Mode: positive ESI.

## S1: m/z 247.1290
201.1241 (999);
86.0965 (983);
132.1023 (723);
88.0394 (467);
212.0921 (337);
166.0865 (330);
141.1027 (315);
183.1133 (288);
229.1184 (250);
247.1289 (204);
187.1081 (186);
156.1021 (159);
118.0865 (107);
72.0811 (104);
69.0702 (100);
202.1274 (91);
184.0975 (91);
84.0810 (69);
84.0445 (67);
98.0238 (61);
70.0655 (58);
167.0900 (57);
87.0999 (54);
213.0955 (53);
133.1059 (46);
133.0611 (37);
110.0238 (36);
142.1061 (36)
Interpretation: Putatively aspartylleucine (C10H18N2O5, [M+H]+): CC(C)CC(NC(=O)C(N)CC(=O)O)C(=O)O Stereochemistry is not determined. It comes off at 1.3 min.
Peaks: 247.1289 = C10H19N2O5+ (precursor) | 229.1184 = C10H17N2O4+ (H2O lost) | 212.0921 = C10H14NO4+ (H2O + NH3 lost) | 201.1241 = C9H17N2O3+ (CH2O2 lost) | 187.1081 = C8H15N2O3+ (C2H4O2 lost) | 184.0975 = C9H14NO3+ (CH5NO2 lost) | 183.1133 = C9H15N2O2+ (CH2O2 + H2O lost) | 166.0865 = C9H12NO2+ (CH7NO3 lost) | 156.1021 = C8H14NO2+ (C2H5NO3 lost) | 141.1027 = C7H13N2O+ | 132.1023 = C6H14NO2+ | 110.0238 = C5H4NO2+ | 98.0238 = C4H4NO2+ | 88.0394 = C3H6NO2+ | 86.0965 = C5H12N+ | 84.0810 = C5H10N+ | 84.0445 = C4H6NO+ | 72.0811 = C4H10N+ | 70.0655 = C4H8N+ | 69.0702 = C5H9+

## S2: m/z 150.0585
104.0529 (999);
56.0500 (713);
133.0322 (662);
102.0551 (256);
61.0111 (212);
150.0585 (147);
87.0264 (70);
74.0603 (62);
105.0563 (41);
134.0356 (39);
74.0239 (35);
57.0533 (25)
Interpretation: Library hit: Methionine; C5H11NO2S; [M+H]+; NC(CCSC)C(=O)O. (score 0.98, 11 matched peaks). It comes off at 0.6 min.
Peaks: 150.0585 = C5H12NO2S+ (precursor) | 133.0322 = C5H9O2S+ (NH3 lost) | 104.0529 = C4H10NS+ (CH2O2 lost) | 102.0551 = C4H8NO2+ (CH4S lost) | 87.0264 = C4H7S+ (CH5NO2 lost) | 74.0603 = C3H8NO+ (C2H4OS lost) | 74.0239 = C2H4NO2+ (C3H8S lost) | 61.0111 = C2H5S+ (C3H7NO2 lost) | 56.0500 = C3H6N+ (C2H6O2S lost)

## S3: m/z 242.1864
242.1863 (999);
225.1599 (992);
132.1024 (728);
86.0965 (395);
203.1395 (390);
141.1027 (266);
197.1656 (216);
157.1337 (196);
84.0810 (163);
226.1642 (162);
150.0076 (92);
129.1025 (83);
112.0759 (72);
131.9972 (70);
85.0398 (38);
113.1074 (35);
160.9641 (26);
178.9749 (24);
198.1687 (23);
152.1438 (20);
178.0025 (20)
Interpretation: Best ion formula, uncertain: C12H24N3O2+. It comes off at 1.3 min.
Peaks: 242.1863 = C12H24N3O2+ (precursor) | 225.1599 = C12H21N2O2+ (NH3 lost) | 197.1656 = C11H21N2O+ (CH3NO lost) | 157.1337 = C8H17N2O+ (C4H7NO lost) | 141.1027 = C7H13N2O+ | 132.1024 = C6H14NO2+ | 129.1025 = C6H13N2O+ | 112.0759 = C6H10NO+ | 86.0965 = C5H12N+ | 84.0810 = C5H10N+

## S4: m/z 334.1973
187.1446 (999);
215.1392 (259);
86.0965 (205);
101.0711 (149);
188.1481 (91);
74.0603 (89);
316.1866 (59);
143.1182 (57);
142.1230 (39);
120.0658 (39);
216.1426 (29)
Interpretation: C14H28N3O6+; most likely C14H27N3O6 as [M+H]+. No structure assigned. It comes off at 1.1 min.
Peaks: 316.1866 = C14H26N3O5+ (H2O lost) | 215.1392 = C10H19N2O3+ | 187.1446 = C9H19N2O2+ | 143.1182 = C7H15N2O+ | 101.0711 = C4H9N2O+ | 86.0965 = C5H12N+ | 74.0603 = C3H8NO+
Structure candidates for C14H27N3O6 [M+H]+, most likely first: 11% Thr-Leu-Thr, CC(C)CC(NC(=O)C(N)C(C)O)C(=O)NC(C(=O)O)C(C)O | 11% Thr-Ile-Thr, CCC(C)C(NC(=O)C(N)C(C)O)C(=O)NC(C(=O)O)C(C)O | 78% something else

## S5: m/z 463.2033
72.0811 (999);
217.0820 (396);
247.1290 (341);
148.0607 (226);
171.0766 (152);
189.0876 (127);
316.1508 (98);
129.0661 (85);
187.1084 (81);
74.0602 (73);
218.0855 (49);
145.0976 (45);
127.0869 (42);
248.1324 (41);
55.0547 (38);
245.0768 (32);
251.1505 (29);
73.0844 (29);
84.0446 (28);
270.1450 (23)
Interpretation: C18H31N4O10+; most likely C18H30N4O10 as [M+H]+. No structure assigned. It comes off at 0.8 min.
Peaks: 316.1508 = C13H22N3O6+ | 247.1290 = C10H19N2O5+ | 217.0820 = C8H13N2O5+ | 189.0876 = C7H13N2O4+ | 187.1084 = C8H15N2O3+ | 171.0766 = C7H11N2O3+ | 148.0607 = C5H10NO4+ | 145.0976 = C6H13N2O2+ | 129.0661 = C5H9N2O2+ | 127.0869 = C6H11N2O+ | 74.0602 = C3H8NO+ | 72.0811 = C4H10N+
Structure candidates for C18H30N4O10 [M+H]+, most likely first: 21% CC(C)C(NC(=O)C(CC(=O)O)NC(=O)C(N)C(C)O)C(=O)NC(CCC(=O)O)C(=O)O (in silico) | 79% something else

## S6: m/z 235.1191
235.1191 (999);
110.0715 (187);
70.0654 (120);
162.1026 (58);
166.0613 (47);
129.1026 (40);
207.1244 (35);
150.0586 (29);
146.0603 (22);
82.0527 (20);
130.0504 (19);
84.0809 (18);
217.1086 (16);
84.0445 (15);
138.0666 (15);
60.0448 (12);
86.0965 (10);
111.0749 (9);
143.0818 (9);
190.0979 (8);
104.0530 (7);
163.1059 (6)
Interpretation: [M+H]+ of C11H14N4O2. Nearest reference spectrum Cyclo(his-pro), C1CCC2C(=O)NC(Cc3cnc[nH]3)C(=O)N12; the fit is partial, so an isomer is as likely. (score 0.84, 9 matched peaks). It comes off at 0.7 min.
Peaks: 235.1191 = C11H15N4O2+ (precursor) | 217.1086 = C11H13N4O+ (H2O lost) | 207.1244 = C10H15N4O+ (CO lost) | 190.0979 = C10H12N3O+ (CH3NO lost) | 166.0613 = C7H8N3O2+ (C4H7N lost) | 162.1026 = C9H12N3+ (C2H3NO2 lost) | 138.0666 = C6H8N3O+ (C5H7NO lost) | 110.0715 = C5H8N3+ | 70.0654 = C4H8N+

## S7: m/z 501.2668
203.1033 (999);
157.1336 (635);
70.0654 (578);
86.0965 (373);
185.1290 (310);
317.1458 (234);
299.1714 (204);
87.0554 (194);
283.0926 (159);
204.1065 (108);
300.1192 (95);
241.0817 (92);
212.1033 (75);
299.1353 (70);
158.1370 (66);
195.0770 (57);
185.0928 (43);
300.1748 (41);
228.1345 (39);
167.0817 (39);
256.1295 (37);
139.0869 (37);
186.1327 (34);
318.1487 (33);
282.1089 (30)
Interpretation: C21H37N6O8+; most likely C21H36N6O8 as [M+H]+. No structure assigned. It comes off at 1.4 min.
Peaks: 317.1458 = C12H21N4O6+ | 300.1192 = C12H18N3O6+ | 299.1353 = C12H19N4O5+ | 283.0926 = C12H15N2O6+ | 241.0817 = C10H13N2O5+ | 212.1033 = C9H14N3O3+ | 203.1033 = C8H15N2O4+ | 195.0770 = C9H11N2O3+ | 185.1290 = C9H17N2O2+ | 185.0928 = C8H13N2O3+ | 157.1336 = C8H17N2O+ | 87.0554 = C3H7N2O+ | 86.0965 = C5H12N+ | 70.0654 = C4H8N+
Structure candidates for C21H36N6O8 [M+H]+, most likely first: 16% CC(C)CC(NC(=O)C(C)N)C(=O)NC(CC(N)=O)C(=O)N1CCCC1C(=O)NC(CO)C(=O)O (in silico) | 3% CC(C)CC(NC(=O)C(C)N)C(=O)NC(CC(N)=O)C(=O)NC(CO)C(=O)N1CCCC1C(=O)O | 81% something else

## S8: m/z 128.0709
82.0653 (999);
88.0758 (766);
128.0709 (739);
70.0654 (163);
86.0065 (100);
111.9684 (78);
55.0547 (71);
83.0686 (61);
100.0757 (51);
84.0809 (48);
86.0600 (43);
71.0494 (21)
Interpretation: C6H10NO2+; most likely C6H9NO2 as [M+H]+. No structure assigned. It comes off at 1.1 min.
Peaks: 128.0709 = C6H10NO2+ (precursor) | 100.0757 = C5H10NO+ (CO lost) | 86.0600 = C4H8NO+ (C2H2O lost) | 84.0809 = C5H10N+ (CO2 lost) | 82.0653 = C5H8N+ (CH2O2 lost) | 70.0654 = C4H8N+ (C2H2O2 lost) | 55.0547 = C4H7+ (C2H3NO2 lost)
Structure candidates for C6H9NO2 [M+H]+, most likely first: 11% 2,3,4,5-tetrahydropyridine-2-carboxylic acid, O=C(O)C1CCCC=N1 | 6% 4-methyl-2,3-dihydro-1H-pyrrole-2-carboxylic acid, CC1=CNC(C(=O)O)C1 | 83% something else

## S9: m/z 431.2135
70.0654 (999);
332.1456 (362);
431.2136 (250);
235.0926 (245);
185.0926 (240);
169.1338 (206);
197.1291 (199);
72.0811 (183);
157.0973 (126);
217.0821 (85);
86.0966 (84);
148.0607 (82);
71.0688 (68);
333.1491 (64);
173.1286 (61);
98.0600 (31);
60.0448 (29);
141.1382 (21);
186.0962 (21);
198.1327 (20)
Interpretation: C18H31N4O8+; most likely C18H30N4O8 as [M+H]+. No structure assigned. It comes off at 1.0 min.
Peaks: 431.2136 = C18H31N4O8+ (precursor) | 332.1456 = C13H22N3O7+ (C5H9NO lost) | 235.0926 = C8H15N2O6+ | 217.0821 = C8H13N2O5+ | 197.1291 = C10H17N2O2+ | 185.0926 = C8H13N2O3+ | 173.1286 = C8H17N2O2+ | 169.1338 = C9H17N2O+ | 157.0973 = C7H13N2O2+ | 148.0607 = C5H10NO4+ | 86.0966 = C5H12N+ | 72.0811 = C4H10N+ | 70.0654 = C4H8N+
Structure candidates for C18H30N4O8 [M+H]+, most likely first: 20% CC(C)C(N)C(=O)N1CCCC1C(=O)NC(CO)C(=O)NC(CCC(=O)O)C(=O)O (in silico) | 80% something else

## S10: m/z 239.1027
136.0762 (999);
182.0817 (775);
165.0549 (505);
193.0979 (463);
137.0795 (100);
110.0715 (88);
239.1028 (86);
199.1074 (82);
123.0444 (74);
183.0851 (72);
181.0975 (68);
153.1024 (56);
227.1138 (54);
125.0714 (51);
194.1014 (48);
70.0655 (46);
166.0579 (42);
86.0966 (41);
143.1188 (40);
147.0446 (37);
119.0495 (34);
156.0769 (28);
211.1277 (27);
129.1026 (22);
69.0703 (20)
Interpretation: Gly-Tyr, C11H14N2O4, [M+H]+, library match (level 2). SMILES NCC(=O)NC(Cc1ccc(O)cc1)C(=O)O Isomers are not excluded. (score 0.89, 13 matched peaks). It comes off at 0.9 min.
Peaks: 239.1028 = C11H15N2O4+ (precursor) | 193.0979 = C10H13N2O2+ (CH2O2 lost) | 182.0817 = C9H12NO3+ from *NC(Cc1ccc(O)cc1)C(=O)O | 165.0549 = C9H9O3+ from *C(Cc1ccc(O)cc1)C(=O)O | 147.0446 = C9H7O2+ (C2H8N2O2 lost) | 136.0762 = C8H10NO+ tyrosine immonium | 123.0444 = C7H7O2+ | 119.0495 = C8H7O+ | 86.0966 = C5H12N+ | 70.0655 = C4H8N+

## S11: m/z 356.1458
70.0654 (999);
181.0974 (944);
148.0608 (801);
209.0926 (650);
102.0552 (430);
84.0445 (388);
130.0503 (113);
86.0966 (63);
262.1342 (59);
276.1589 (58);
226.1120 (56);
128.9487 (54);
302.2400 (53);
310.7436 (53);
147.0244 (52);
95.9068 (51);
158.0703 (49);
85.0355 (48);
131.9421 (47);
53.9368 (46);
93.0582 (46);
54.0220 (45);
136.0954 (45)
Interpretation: C15H22N3O7+; most likely C15H21N3O7 as [M+H]+. No structure assigned. It comes off at 1.3 min.
Peaks: 209.0926 = C10H13N2O3+ | 181.0974 = C9H13N2O2+ | 148.0608 = C5H10NO4+ | 130.0503 = C5H8NO3+ | 102.0552 = C4H8NO2+ | 86.0966 = C5H12N+ | 84.0445 = C4H6NO+ | 70.0654 = C4H8N+
Structure candidates, most likely first: 18% O=C(O)CCC(NC(=O)C1CCCN1C(=O)C1CCC(=O)N1)C(=O)O as [M+H]+ (in silico) | 4% Glu-Pro-Glu, NC(CCC(=O)O)C(=O)N1CCCC1C(=O)NC(CCC(=O)O)C(=O)O as [M+H-H2O]+ | 78% something else

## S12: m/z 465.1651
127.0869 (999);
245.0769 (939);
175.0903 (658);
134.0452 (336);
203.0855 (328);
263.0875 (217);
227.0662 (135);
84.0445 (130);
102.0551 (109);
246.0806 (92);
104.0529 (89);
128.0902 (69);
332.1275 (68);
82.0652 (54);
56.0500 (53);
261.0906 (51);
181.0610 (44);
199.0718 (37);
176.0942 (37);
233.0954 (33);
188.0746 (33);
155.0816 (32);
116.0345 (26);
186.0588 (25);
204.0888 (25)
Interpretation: C17H29N4O9S+; most likely C17H28N4O9S as [M+H]+. No structure assigned. It comes off at 0.9 min.
Peaks: 332.1275 = C13H22N3O5S+ | 263.0875 = C9H15N2O7+ | 261.0906 = C10H17N2O4S+ | 245.0769 = C9H13N2O6+ | 227.0662 = C9H11N2O5+ | 181.0610 = C8H9N2O3+ | 175.0903 = C7H15N2OS+ | 134.0452 = C4H8NO4+ | 127.0869 = C6H11N2O+ | 104.0529 = C4H10NS+ | 102.0551 = C4H8NO2+ | 84.0445 = C4H6NO+ | 82.0652 = C5H8N+ | 56.0500 = C3H6N+
Structure candidates for C17H28N4O9S [M+H]+, most likely first: 18% CSCCC(NC(=O)C(C)N)C(=O)NC(CCC(=O)O)C(=O)NC(CC(=O)O)C(=O)O (in silico) | 82% something else

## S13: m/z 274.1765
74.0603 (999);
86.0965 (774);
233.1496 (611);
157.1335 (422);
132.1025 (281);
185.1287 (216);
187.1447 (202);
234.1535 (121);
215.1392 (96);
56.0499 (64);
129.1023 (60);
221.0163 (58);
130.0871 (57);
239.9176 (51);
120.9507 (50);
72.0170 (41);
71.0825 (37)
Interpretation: Ion formula C12H24N3O4+; adduct and structure open. It comes off at 1.3 min.
Peaks: 233.1496 = C10H21N2O4+ (C2H3N lost) | 215.1392 = C10H19N2O3+ (C2H5NO lost) | 187.1447 = C9H19N2O2+ (C3H5NO2 lost) | 185.1287 = C9H17N2O2+ (C3H7NO2 lost) | 157.1335 = C8H17N2O+ | 132.1025 = C6H14NO2+ | 130.0871 = C6H12NO2+ | 129.1023 = C6H13N2O+ | 86.0965 = C5H12N+ | 74.0603 = C3H8NO+ | 56.0499 = C3H6N+

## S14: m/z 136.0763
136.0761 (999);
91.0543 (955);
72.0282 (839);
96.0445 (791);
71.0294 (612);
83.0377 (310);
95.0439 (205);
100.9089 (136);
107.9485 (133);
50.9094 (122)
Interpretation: Ion formula C8H10NO+; adduct and structure open. It comes off at 0.3 min.
Peaks: 136.0761 = C8H10NO+ (precursor) | 96.0445 = C5H6NO+ (C3H4 lost) | 91.0543 = C7H7+ (CH3NO lost)

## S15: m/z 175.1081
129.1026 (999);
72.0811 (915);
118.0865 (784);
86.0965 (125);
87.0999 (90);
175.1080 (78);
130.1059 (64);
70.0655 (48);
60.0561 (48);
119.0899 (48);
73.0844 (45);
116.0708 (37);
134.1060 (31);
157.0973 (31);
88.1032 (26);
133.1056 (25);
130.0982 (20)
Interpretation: Putatively Gly-Val (C7H14N2O3, [M+H]+): CC(C)C(NC(=O)CN)C(=O)O. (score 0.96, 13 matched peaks). It comes off at 0.7 min.
Peaks: 175.1080 = C7H15N2O3+ (precursor) | 157.0973 = C7H13N2O2+ (H2O lost) | 129.1026 = C6H13N2O+ (CH2O2 lost) | 118.0865 = C5H12NO2+ from *NC(C(=O)O)C(C)C | 116.0708 = C5H10NO2+ from *NC(C(=O)O)C(C)C | 86.0965 = C5H12N+ (C2H3NO3 lost) | 72.0811 = C4H10N+ valine immonium | 70.0655 = C4H8N+

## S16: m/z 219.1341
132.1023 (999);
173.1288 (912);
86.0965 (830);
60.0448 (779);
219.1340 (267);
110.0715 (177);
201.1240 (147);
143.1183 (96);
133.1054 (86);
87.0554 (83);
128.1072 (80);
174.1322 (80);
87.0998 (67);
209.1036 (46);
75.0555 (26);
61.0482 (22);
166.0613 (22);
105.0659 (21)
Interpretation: Neutral formula C9H18N2O4 ([M+H]+); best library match Serylleucine, SMILES O=C(O)C(CC(C)C)NC(=O)C(N)CO. A positional isomer or stereoisomer could give the same spectrum. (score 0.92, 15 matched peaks). It comes off at 1.0 min.
Peaks: 219.1340 = C9H19N2O4+ (precursor) | 201.1240 = C9H17N2O3+ (H2O lost) | 173.1288 = C8H17N2O2+ (CH2O2 lost) | 132.1023 = C6H14NO2+ (C3H5NO2 lost) | 128.1072 = C7H14NO+ (C2H5NO3 lost) | 105.0659 = C3H9N2O2+ | 87.0554 = C3H7N2O+ | 86.0965 = C5H12N+ | 60.0448 = C2H6NO+

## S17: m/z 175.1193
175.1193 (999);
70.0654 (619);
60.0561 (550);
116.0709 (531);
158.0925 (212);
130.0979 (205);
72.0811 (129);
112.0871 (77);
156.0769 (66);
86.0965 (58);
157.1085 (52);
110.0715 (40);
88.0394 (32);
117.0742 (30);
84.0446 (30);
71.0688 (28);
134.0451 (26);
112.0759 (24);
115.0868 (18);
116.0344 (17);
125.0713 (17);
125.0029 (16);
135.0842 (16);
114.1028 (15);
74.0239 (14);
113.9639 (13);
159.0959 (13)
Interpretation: [M+H]+, C6H14N4O2, N=C(N)NCCCC(N)C(=O)O, Arginine [level 2] Stereochemistry is not determined. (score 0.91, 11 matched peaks). It comes off at 0.6 min.
Peaks: 175.1193 = C6H15N4O2+ (precursor) | 158.0925 = C6H12N3O2+ (NH3 lost) | 157.1085 = C6H13N4O+ (H2O lost) | 130.0979 = C5H12N3O+ (CH3NO lost) | 116.0709 = C5H10NO2+ from *CCCC(N)C(=O)O | 115.0868 = C5H11N2O+ (CH4N2O lost) | 114.1028 = C5H12N3+ (CH3NO2 lost) | 112.0871 = C5H10N3+ (CH5NO2 lost) | 72.0811 = C4H10N+ | 70.0654 = C4H8N+

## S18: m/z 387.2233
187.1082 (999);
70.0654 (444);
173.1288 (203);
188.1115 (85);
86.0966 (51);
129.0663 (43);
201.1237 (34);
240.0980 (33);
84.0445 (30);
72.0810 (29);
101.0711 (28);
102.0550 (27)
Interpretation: C17H31N4O6+; most likely C17H30N4O6 as [M+H]+. No structure assigned. It comes off at 1.1 min.
Peaks: 187.1082 = C8H15N2O3+ | 173.1288 = C8H17N2O2+ | 129.0663 = C5H9N2O2+ | 86.0966 = C5H12N+ | 70.0654 = C4H8N+
Structure candidates for C17H30N4O6 [M+H]+, most likely first: 21% CC(NC(=O)C1CCCN1C(=O)C(NC(=O)C(N)C(C)O)C(C)C)C(=O)O (in silico) | 79% something else

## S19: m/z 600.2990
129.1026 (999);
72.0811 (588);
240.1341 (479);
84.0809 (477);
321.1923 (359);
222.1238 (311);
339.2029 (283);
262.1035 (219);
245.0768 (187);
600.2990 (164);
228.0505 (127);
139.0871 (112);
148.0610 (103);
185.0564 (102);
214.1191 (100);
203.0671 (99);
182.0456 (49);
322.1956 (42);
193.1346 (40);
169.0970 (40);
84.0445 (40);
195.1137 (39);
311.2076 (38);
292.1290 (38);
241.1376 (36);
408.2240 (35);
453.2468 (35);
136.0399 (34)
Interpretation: C25H42N7O10+; most likely C25H41N7O10 as [M+H]+. No structure assigned. It comes off at 1.3 min.
Peaks: 600.2990 = C25H42N7O10+ (precursor) | 262.1035 = C9H16N3O6+ | 245.0768 = C9H13N2O6+ | 240.1341 = C11H18N3O3+ | 228.0505 = C9H10NO6+ | 222.1238 = C11H16N3O2+ | 214.1191 = C9H16N3O3+ | 193.1346 = C11H17N2O+ | 148.0610 = C5H10NO4+ | 139.0871 = C7H11N2O+ | 129.1026 = C6H13N2O+ | 84.0809 = C5H10N+ | 72.0811 = C4H10N+
Structure candidates for C25H41N7O10 [M+H]+, most likely first: 18% CC(C)C(NC(=O)C(CCCCN)NC(=O)C1CCC(=O)N1)C(=O)NC(CC(N)=O)C(=O)NC(CCC(=O)O)C(=O)O (in silico) | 82% something else

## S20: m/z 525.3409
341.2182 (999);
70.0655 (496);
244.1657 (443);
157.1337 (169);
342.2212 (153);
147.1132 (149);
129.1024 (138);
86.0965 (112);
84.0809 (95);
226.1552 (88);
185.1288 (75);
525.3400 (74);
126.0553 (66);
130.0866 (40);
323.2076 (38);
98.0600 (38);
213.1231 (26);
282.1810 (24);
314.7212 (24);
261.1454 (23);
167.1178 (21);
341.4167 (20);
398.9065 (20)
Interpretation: C25H45N6O6+; most likely C25H44N6O6 as [M+H]+. No structure assigned. Likely class: Polypeptides. It comes off at 0.8 min.
Peaks: 525.3400 = C25H45N6O6+ (precursor) | 341.2182 = C16H29N4O4+ | 244.1657 = C11H22N3O3+ | 226.1552 = C11H20N3O2+ | 185.1288 = C9H17N2O2+ | 157.1337 = C8H17N2O+ | 147.1132 = C6H15N2O2+ | 129.1024 = C6H13N2O+ | 126.0553 = C6H8NO2+ | 86.0965 = C5H12N+ | 84.0809 = C5H10N+ | 70.0655 = C4H8N+
Structure candidates for C25H44N6O6 [M+H]+, most likely first: 15% CCC(C)C(NC(=O)C(C)N)C(=O)N1CCCC1C(=O)N1CCCC1C(=O)NC(CCCCN)C(=O)O (in silico) | 9% CC(C)CC(NC(=O)C(C)N)C(=O)N1CCCC1C(=O)N1CCCC1C(=O)NC(CCCCN)C(=O)O (in silico) | 76% something else

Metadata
Organism: Staphylococcus aureus
MS platform: Q Exactive
Study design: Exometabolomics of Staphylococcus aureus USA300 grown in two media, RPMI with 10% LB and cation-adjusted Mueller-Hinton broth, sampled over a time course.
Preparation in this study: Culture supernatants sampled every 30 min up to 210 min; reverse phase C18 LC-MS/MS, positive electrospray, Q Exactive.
This injection: method: C18 reverse phase, positive mode, Q Exactive; time: 060 min; medium: cation-adjusted Mueller-Hinton broth; material: culture supernatant
Project: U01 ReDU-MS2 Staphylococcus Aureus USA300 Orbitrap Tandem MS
Keywords: RPMI, CA-MHB, Exo-metabolomics
